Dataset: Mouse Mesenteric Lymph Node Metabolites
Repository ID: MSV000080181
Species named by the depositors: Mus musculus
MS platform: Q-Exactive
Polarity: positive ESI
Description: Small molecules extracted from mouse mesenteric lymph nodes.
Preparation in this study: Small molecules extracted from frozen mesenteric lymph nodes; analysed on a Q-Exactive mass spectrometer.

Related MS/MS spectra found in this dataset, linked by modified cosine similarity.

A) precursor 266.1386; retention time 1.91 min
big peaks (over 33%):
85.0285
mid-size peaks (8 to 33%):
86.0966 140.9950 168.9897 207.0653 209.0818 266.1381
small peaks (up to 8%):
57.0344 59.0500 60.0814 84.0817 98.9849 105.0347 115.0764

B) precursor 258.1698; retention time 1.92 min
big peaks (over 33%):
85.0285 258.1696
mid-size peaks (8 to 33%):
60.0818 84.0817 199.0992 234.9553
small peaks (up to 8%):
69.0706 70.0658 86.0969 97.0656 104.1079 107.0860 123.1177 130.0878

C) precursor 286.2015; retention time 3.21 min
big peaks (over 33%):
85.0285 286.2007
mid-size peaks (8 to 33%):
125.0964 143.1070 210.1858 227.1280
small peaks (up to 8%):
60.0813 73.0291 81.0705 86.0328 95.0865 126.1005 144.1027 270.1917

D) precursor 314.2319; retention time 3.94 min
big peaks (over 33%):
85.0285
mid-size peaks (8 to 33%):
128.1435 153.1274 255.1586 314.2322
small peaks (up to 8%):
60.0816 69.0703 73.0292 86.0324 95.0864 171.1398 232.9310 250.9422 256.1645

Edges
D = C +C2H4 (28.0303)
D = B +C4H8 (56.0620)
C = A +CH8 (20.0629)

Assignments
D: Level 3: CAR 10:1 | C17H31NO4 | [M+H]+.
C: The ion is C15H28NO4+. Likely class: Fatty Acyls.
B: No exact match. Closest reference: CAR 5:0 ([M]+ 246.1700), shifted by +12.0000 (+C). Ion formula C13H24NO4+. Treat the relationship as a lead only.
A: Tentative: Benzoyl-carnitine (C14H20NO4, [M]+), C[N+](C)(C)CC(CC(=O)O)OC(=O)c1ccccc1, or a close isomer. Compound class: Benzene and substituted derivatives.
